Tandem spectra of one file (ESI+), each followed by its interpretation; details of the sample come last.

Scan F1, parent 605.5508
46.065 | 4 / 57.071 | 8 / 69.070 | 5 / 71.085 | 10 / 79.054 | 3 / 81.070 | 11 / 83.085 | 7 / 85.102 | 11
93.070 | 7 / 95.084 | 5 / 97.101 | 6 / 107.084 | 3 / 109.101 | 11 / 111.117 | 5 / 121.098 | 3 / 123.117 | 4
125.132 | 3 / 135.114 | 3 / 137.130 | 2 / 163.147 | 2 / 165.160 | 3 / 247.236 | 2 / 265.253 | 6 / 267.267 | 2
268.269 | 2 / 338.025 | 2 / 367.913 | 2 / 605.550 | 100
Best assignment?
The ion is C39H73O4+.
Peak assignments: 605.550: precursor; 267.267: C18H35O+; 265.253: C18H33O+; 125.132: C9H17+; 123.117: C9H15+; 111.117: C8H15+; 109.101: C8H13+; 97.101: C7H13+; 95.084: C7H11+; 93.070: C7H9+; 85.102: C6H13+; 83.085: C6H11+; 81.070: C6H9+; 79.054: C6H7+; 71.085: C5H11+; 69.070: C5H9+

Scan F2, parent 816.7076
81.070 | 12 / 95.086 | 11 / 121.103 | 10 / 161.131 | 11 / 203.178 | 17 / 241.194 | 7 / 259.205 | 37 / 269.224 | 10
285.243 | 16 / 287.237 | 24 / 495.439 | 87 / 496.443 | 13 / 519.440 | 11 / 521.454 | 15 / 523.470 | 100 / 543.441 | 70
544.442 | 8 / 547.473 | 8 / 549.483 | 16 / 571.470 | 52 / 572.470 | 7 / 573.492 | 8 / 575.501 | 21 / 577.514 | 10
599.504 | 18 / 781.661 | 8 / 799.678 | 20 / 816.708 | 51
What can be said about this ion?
Level 3: TG 48:4 | C51H90O6 | [M+NH4]+.
Peak assignments: 816.708: precursor; 799.678: C51H91O6+ loss of NH3; 599.504: C39H67O4+; 575.501: C37H67O4+; 571.470: C37H63O4+; 547.473: C35H63O4+; 543.441: C35H59O4+; 523.470: C33H63O4+; 521.454: C33H61O4+; 519.440: C33H59O4+; 495.439: C31H59O4+; 287.237: C20H31O+; 285.243: C17H33O3+; 259.205: C18H27O+; 241.194: C18H25+; 95.086: C7H11+; 81.070: C6H9+

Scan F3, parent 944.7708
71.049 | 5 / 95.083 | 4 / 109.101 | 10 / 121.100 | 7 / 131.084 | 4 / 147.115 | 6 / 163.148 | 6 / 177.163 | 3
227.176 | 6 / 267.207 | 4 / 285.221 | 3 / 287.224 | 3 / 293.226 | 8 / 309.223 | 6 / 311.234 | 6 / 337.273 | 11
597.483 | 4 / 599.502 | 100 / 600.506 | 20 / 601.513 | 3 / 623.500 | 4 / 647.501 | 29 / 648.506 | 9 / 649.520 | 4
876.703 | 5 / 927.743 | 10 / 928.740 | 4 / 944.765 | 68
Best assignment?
[M+NH4]+ of TG 58:10, C61H98O6 (rule-based lipid annotation).
Peak assignments: 944.765: precursor; 927.743: C61H99O6+ loss of NH3; 876.703: C56H94NO6+ loss of C5H8; 647.501: C43H67O4+; 623.500: C41H67O4+; 599.502: C39H67O4+; 337.273: C21H37O3+; 293.226: C22H29+; 163.148: C12H19+; 109.101: C8H13+; 71.049: C4H7O+

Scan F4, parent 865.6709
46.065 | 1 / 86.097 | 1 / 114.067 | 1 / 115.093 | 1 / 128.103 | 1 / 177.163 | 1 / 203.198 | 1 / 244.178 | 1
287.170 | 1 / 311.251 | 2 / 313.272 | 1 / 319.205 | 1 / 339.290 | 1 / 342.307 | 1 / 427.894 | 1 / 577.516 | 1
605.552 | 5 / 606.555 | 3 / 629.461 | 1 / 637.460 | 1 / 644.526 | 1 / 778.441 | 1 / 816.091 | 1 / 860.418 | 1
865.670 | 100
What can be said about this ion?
Unassigned.

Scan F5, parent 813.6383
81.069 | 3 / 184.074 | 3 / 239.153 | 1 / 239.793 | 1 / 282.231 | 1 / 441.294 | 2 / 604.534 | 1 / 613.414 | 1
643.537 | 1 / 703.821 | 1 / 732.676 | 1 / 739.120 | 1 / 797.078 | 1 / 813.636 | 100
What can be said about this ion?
Unknown.

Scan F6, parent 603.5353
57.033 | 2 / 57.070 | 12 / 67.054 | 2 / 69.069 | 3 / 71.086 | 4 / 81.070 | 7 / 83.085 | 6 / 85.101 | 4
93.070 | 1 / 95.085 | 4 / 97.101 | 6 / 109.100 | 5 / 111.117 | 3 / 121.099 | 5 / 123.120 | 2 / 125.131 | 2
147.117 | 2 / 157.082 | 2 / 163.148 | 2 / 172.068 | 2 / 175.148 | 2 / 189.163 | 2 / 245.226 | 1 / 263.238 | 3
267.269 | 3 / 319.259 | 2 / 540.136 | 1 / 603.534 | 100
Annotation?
Tentative composition C39H71O4+.
Peak assignments: 603.534: precursor; 267.269: C18H35O+; 245.226: C18H29+; 189.163: C14H21+; 175.148: C13H19+; 163.148: C12H19+; 147.117: C11H15+; 111.117: C8H15+; 109.100: C8H13+; 97.101: C7H13+; 95.085: C7H11+; 93.070: C7H9+; 85.101: C6H13+; 83.085: C6H11+; 81.070: C6H9+; 71.086: C5H11+; 69.069: C5H9+; 67.054: C5H7+; 57.070: C4H9+; 57.033: C3H5O+

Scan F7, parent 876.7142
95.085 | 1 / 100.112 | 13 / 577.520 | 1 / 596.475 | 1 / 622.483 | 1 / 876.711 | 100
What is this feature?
No annotation.

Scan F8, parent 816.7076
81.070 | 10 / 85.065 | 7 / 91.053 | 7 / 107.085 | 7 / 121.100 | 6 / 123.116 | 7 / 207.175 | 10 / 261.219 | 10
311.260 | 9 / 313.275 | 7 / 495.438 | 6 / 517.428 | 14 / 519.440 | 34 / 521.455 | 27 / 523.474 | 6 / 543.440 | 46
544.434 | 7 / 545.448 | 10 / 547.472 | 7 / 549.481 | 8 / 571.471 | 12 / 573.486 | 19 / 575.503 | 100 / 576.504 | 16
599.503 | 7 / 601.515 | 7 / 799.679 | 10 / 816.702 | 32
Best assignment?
triacylglycerol; TG 48:4; C51H90O6; [M+NH4]+.
Peak assignments: 816.702: precursor; 799.679: C51H91O6+ loss of NH3; 599.503: C39H67O4+; 575.503: C37H67O4+; 573.486: C37H65O4+; 571.471: C37H63O4+; 547.472: C35H63O4+; 544.434: C34H58NO4+; 543.440: C35H59O4+; 521.455: C33H61O4+; 519.440: C33H59O4+; 313.275: C19H37O3+; 207.175: C14H23O+; 123.116: C9H15+; 107.085: C8H11+; 85.065: C5H9O+; 81.070: C6H9+

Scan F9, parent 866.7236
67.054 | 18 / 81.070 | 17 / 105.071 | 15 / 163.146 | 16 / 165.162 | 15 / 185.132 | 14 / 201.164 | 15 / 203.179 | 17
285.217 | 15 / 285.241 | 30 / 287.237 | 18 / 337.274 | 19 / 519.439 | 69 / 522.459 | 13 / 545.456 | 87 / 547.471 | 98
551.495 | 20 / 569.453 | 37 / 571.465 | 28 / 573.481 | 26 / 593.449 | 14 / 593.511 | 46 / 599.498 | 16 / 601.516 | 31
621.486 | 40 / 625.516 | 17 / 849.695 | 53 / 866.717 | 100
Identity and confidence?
The ion is C55H96NO6+.
Peak assignments: 866.717: precursor; 849.695: C55H93O6+ loss of NH3; 625.516: C41H69O4+; 621.486: C41H65O4+; 601.516: C39H69O4+; 593.511: C37H69O5+; 547.471: C35H63O4+; 545.456: C35H61O4+; 519.439: C33H59O4+; 337.274: C21H37O3+; 287.237: C20H31O+; 285.241: C17H33O3+; 203.179: C15H23+; 201.164: C15H21+; 185.132: C14H17+; 105.071: C8H9+; 81.070: C6H9+; 67.054: C5H7+

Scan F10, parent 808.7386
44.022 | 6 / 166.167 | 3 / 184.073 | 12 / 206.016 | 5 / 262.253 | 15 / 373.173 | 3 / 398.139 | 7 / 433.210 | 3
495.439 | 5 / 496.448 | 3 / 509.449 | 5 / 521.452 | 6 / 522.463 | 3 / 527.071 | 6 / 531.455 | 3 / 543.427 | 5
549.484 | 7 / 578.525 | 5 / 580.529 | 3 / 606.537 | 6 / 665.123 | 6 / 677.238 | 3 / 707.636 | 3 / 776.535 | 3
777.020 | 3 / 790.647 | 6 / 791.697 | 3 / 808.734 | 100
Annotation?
Precursor ion composition C50H98NO6+; no structure assigned.
Peak assignments: 808.734: precursor; 580.529: C36H70NO4+; 495.439: C31H59O4+; 262.253: C18H32N+; 184.073: C9H12O4+•

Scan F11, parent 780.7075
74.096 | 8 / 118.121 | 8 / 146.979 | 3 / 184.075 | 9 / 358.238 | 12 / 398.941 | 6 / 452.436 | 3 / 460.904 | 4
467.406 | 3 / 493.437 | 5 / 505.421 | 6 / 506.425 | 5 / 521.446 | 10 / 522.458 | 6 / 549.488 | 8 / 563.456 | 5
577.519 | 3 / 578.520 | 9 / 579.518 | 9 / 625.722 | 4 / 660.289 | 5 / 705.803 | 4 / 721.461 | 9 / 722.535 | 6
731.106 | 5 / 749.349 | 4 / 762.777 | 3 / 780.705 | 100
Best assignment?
Precursor ion composition C48H94NO6+; no structure assigned.
Peak assignments: 780.705: precursor; 577.519: C37H69O4+; 549.488: C35H65O4+; 184.075: C12H10NO+; 74.096: C4H12N+

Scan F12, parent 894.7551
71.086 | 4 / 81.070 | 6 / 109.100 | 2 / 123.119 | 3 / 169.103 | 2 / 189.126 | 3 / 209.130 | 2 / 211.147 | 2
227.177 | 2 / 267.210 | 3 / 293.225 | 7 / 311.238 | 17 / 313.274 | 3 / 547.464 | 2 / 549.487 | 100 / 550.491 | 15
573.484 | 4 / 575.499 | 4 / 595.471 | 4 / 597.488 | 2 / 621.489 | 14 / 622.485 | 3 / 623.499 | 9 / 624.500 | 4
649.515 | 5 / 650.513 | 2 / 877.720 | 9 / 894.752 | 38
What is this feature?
[M+NH4]+ of TG 54:7, C57H96O6 (rule-based lipid annotation).
Peak assignments: 894.752: precursor; 621.489: C41H65O4+; 595.471: C39H63O4+; 549.487: C35H65O4+; 293.225: C22H29+; 81.070: C6H9+; 71.086: C5H11+

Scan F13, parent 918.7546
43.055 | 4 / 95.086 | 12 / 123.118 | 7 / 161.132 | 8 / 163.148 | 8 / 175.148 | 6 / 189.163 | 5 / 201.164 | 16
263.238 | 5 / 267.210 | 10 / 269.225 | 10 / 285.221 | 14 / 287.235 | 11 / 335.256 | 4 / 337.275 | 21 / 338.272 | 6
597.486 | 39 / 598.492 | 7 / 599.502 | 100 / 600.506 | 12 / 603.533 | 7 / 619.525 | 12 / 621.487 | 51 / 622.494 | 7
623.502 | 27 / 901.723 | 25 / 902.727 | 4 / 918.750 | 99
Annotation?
The ion is C59H100NO6+. Likely class: Glycerolipids.
Peak assignments: 918.750: precursor; 901.723: C59H97O6+ loss of NH3; 623.502: C41H67O4+; 621.487: C41H65O4+; 603.533: C39H71O4+; 599.502: C39H67O4+; 597.486: C39H65O4+; 337.275: C24H35N+•; 285.221: C20H29O+; 269.225: C20H29+; 267.210: C20H27+; 201.164: C15H21+; 189.163: C14H21+; 175.148: C13H19+; 163.148: C12H19+; 161.132: C12H17+; 95.086: C7H11+; 43.055: C3H7+

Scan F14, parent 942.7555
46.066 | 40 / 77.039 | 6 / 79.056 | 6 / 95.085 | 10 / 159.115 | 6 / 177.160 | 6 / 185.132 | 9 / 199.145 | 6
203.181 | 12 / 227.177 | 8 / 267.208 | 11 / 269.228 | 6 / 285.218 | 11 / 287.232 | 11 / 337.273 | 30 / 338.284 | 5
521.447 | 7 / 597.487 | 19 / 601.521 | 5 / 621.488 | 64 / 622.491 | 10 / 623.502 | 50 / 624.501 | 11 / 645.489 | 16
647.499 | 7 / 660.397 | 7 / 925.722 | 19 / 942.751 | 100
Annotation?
The ion is best explained as C61H100NO6+.
Peak assignments: 942.751: precursor; 645.489: C43H65O4+; 624.501: C40H66NO4+; 623.502: C41H67O4+; 621.488: C41H65O4+; 597.487: C39H65O4+; 338.284: C24H36N+; 337.273: C21H37O3+; 185.132: C14H17+; 95.085: C7H11+; 77.039: C6H5+; 46.066: C2H8N+

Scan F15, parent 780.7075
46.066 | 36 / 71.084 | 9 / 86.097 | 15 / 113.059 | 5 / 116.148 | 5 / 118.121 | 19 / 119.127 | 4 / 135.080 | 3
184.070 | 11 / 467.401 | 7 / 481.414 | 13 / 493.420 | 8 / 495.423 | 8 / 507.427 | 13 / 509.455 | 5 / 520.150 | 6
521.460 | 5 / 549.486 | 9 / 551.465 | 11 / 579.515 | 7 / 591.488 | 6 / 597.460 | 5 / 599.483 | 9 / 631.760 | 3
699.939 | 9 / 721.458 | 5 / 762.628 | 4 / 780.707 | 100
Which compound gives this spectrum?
Unassigned.

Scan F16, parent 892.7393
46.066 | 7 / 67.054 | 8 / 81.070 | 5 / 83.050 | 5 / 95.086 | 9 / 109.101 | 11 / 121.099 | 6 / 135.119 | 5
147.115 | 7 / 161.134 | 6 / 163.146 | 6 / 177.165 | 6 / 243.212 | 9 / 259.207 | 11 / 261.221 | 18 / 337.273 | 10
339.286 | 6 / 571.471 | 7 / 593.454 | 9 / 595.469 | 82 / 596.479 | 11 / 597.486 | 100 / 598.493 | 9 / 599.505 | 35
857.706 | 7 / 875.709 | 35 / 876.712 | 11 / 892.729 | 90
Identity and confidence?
The ion is best explained as C57H98NO6+.
Peak assignments: 892.729: precursor; 875.709: C57H95O6+ loss of NH3; 597.486: C39H65O4+; 596.479: C39H64O4+•; 595.469: C39H63O4+; 593.454: C39H61O4+; 571.471: C37H63O4+; 337.273: C21H37O3+; 261.221: C18H29O+; 259.207: C18H27O+; 109.101: C8H13+; 95.086: C7H11+; 81.070: C6H9+; 67.054: C5H7+; 46.066: C2H8N+

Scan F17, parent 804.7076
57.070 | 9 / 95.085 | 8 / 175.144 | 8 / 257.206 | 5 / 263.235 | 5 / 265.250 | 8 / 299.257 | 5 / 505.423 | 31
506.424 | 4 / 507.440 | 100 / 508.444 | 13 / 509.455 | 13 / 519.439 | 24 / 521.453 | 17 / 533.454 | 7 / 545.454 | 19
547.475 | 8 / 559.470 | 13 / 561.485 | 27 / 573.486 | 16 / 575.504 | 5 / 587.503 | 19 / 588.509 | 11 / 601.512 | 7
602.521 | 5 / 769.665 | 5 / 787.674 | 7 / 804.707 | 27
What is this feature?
[M+NH4]+ of TG 47:3, C50H90O6 (rule-based lipid annotation).
Peak assignments: 804.707: precursor; 588.509: C38H68O4+•; 587.503: C38H67O4+; 575.504: C37H67O4+; 573.486: C37H65O4+; 561.485: C36H65O4+; 559.470: C36H63O4+; 545.454: C35H61O4+; 533.454: C34H61O4+; 519.439: C33H59O4+; 509.455: C32H61O4+; 507.440: C32H59O4+; 505.423: C32H57O4+; 299.257: C18H35O3+; 95.085: C7H11+; 57.070: C4H9+

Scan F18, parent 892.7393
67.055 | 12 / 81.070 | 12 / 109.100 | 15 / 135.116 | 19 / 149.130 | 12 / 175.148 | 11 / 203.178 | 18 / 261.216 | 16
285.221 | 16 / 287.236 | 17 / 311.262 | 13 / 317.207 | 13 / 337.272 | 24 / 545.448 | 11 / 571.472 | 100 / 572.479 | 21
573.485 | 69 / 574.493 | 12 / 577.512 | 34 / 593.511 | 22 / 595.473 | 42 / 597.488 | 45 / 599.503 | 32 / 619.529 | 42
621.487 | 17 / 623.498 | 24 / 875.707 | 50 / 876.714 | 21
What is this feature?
The ion is C57H98NO6+. Likely class: Glycerolipids.
Peak assignments: 621.487: C41H65O4+; 619.529: C39H71O5+; 599.503: C39H67O4+; 597.488: C39H65O4+; 595.473: C39H63O4+; 593.511: C37H69O5+; 574.493: C37H66O4+•; 573.485: C37H65O4+; 572.479: C37H64O4+•; 571.472: C37H63O4+; 311.262: C22H33N+•; 287.236: C20H31O+; 285.221: C20H29O+; 175.148: C13H19+; 135.116: C10H15+; 109.100: C8H13+; 81.070: C6H9+; 67.055: C5H7+

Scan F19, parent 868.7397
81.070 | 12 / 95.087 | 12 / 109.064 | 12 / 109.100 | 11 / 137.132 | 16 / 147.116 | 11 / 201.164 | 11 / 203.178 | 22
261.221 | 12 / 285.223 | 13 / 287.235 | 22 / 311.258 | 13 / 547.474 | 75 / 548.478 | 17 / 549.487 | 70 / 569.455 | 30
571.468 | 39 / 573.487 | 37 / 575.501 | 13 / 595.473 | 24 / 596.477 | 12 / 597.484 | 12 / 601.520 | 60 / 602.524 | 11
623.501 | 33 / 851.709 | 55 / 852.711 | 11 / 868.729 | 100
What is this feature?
The ion is C55H98NO6+.
Peak assignments: 868.729: precursor; 851.709: C55H95O6+ loss of NH3; 623.501: C41H67O4+; 601.520: C39H69O4+; 595.473: C39H63O4+; 575.501: C37H67O4+; 573.487: C37H65O4+; 569.455: C37H61O4+; 549.487: C35H65O4+; 311.258: C19H35O3+; 287.235: C20H31O+; 261.221: C18H29O+; 203.178: C15H23+; 201.164: C15H21+; 147.116: C11H15+; 137.132: C10H17+; 109.100: C8H13+; 109.064: C7H9O+; 81.070: C6H9+

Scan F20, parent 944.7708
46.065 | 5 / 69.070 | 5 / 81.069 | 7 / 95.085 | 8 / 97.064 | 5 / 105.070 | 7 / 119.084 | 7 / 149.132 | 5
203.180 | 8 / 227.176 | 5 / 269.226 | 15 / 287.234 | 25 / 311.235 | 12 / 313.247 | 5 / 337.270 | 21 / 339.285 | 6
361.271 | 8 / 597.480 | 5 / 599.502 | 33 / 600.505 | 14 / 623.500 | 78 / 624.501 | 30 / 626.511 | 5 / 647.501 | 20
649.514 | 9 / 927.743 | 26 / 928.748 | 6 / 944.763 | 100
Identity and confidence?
Formula only (level 4): ion C61H102NO6+; adduct uncertain.
Peak assignments: 944.763: precursor; 927.743: C61H99O6+ loss of NH3; 647.501: C43H67O4+; 626.511: C40H68NO4+; 624.501: C40H66NO4+; 623.500: C41H67O4+; 599.502: C39H67O4+; 269.226: C20H29+; 149.132: C11H17+; 105.070: C8H9+; 97.064: C6H9O+; 95.085: C7H11+; 81.069: C6H9+; 69.070: C5H9+; 46.065: C2H8N+

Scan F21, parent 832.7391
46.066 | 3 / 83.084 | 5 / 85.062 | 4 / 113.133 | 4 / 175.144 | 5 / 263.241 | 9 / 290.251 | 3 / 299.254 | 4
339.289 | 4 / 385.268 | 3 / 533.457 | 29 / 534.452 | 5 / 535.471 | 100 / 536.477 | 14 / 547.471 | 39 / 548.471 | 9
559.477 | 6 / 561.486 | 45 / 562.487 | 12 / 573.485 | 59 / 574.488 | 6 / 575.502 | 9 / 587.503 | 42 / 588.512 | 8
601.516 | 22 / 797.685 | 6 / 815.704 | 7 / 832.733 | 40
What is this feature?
Lipid: TG 49:3 (C52H94O6, [M+NH4]+).
Peak assignments: 832.733: precursor; 601.516: C39H69O4+; 587.503: C38H67O4+; 575.502: C37H67O4+; 573.485: C37H65O4+; 561.486: C36H65O4+; 547.471: C35H63O4+; 535.471: C34H63O4+; 534.452: C33H60NO4+; 533.457: C34H61O4+; 113.133: C8H17+

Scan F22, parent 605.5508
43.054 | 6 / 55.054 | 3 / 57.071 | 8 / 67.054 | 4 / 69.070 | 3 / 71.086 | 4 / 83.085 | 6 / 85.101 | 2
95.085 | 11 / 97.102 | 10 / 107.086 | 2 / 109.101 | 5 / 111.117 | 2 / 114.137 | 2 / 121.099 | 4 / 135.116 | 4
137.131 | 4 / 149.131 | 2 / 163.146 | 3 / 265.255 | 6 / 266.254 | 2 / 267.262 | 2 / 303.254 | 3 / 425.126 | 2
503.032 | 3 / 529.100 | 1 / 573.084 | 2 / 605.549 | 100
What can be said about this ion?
The ion is C39H73O4+.
Peak assignments: 605.549: precursor; 303.254: C17H35O4+; 111.117: C8H15+; 109.101: C8H13+; 107.086: C8H11+; 97.102: C7H13+; 95.085: C7H11+; 85.101: C6H13+; 83.085: C6H11+; 71.086: C5H11+; 69.070: C5H9+; 67.054: C5H7+; 57.071: C4H9+; 55.054: C4H7+; 43.054: C3H7+

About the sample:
Sample origin: Homo sapiens
Mass spectrometer: 6545 Q-TOF LC/MS
Dose: 40 uL injection
Data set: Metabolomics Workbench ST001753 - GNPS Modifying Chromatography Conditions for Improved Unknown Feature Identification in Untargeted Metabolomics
